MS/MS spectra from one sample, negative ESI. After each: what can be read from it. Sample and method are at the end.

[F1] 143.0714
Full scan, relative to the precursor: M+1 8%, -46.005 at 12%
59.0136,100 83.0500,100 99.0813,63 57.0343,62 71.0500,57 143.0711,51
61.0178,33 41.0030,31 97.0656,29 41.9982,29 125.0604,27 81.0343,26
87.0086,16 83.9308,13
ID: Composition C7H11O3-; not identified further. (p = 1.00). Elutes at 2.0 min. Collision energy 35.
Assigned peaks: 41.0030: C2HO-; 57.0343: C3H5O-; 59.0136: C2H3O2-; 71.0500: C4H7O-; 81.0343: C5H5O-; 83.0500: C5H7O-; 87.0086: C3H3O3-; 97.0656: C6H9O-; 99.0813: C6H11O-; 125.0604: C7H9O2-; 143.0711: C7H11O3- (precursor)

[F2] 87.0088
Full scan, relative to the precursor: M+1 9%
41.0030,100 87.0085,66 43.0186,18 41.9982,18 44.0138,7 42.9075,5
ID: Composition C3H3O3-; not identified further. (p = 1.00). Elutes at 2.0 min. Collision energy 35.
Assigned peaks: 41.0030: C2HO-; 43.0186: C2H3O-; 87.0085: C3H3O3- (precursor)

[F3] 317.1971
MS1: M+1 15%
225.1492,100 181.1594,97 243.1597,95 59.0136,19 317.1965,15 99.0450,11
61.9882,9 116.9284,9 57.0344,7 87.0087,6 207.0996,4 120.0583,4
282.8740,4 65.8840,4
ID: Composition C16H29O6-; not identified further. (p = 1.00). Elutes at 1.8 min. Collision energy 35.
Assigned peaks: 57.0344: C3H5O-; 59.0136: C2H3O2-; 87.0087: C3H3O3-; 99.0450: C5H7O2-; 181.1594: C12H21O-; 225.1492: C13H21O3-; 243.1597: C13H23O4-; 317.1965: C16H29O6- (precursor)

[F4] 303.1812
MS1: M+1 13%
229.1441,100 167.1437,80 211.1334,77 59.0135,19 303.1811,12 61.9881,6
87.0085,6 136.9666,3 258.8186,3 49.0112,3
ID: Composition C15H27O6-; not identified further. (p = 1.00). Elutes at 1.9 min. Collision energy 35.
Assigned peaks: 59.0135: C2H3O2-; 87.0085: C3H3O3-; 167.1437: C11H19O-; 211.1334: C12H19O3-; 229.1441: C12H21O4-; 303.1811: C15H27O6- (precursor)

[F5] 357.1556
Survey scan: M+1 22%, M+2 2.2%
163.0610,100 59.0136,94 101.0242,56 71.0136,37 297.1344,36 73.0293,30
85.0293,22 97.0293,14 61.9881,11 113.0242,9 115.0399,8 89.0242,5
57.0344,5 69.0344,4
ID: Composition C17H25O8-; not identified further. (p = 1.00). Elutes at 2.1 min. Collision energy 35.
Assigned peaks: 57.0344: C3H5O-; 59.0136: C2H3O2-; 69.0344: C4H5O-; 71.0136: C3H3O2-; 73.0293: C3H5O2-; 85.0293: C4H5O2-; 89.0242: C3H5O3-; 97.0293: C5H5O2-; 101.0242: C4H5O3-; 113.0242: C5H5O3-; 115.0399: C5H7O3-; 163.0610: C6H11O5-; 297.1344: C15H21O6-

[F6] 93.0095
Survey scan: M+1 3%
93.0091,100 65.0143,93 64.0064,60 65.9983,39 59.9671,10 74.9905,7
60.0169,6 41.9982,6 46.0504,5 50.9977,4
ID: Likely formula C4H2N2O ([M-H]-, ion C4HN2O-). (p = 0.98). Elutes at 2.2 min. Collision energy 35.
Possible structures for C4H2N2O [M-H]- (probability): 2-(hydroxymethylidene)propanedinitrile, N#CC(C#N)=CO: 0.44; something else: 0.56
Assigned peaks: 64.0064: C3N2-•; 65.0143: C3HN2-; 65.9983: C3NO-; 93.0091: C4HN2O- (precursor)

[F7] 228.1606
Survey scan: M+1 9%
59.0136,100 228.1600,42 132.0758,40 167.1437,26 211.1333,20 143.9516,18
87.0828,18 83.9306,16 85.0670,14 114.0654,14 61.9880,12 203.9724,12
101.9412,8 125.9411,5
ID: Composition C12H22NO3-; not identified further. (p = 0.98). Elutes at 2.0 min. Collision energy 35.
Assigned peaks: 59.0136: C2H3O2-; 167.1437: C11H19O-; 211.1333: C12H19O3-; 228.1600: C12H22NO3- (precursor)

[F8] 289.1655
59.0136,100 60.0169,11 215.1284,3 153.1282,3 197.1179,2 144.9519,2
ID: Composition C14H25O6-; not identified further. (p = 0.91). Elutes at 2.1 min. Collision energy 35.
Assigned peaks: 59.0136: C2H3O2-

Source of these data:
Organism: Homo sapiens
Mass spectrometer: Thermo Orbitrap Fusion Lumos Tribrid
Preparation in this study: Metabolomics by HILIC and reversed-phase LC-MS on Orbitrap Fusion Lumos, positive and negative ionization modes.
Treatment: rapamycin (mTOR inhibitor)
Method: HILIC negative mode
Material: CAR-T cells
Health: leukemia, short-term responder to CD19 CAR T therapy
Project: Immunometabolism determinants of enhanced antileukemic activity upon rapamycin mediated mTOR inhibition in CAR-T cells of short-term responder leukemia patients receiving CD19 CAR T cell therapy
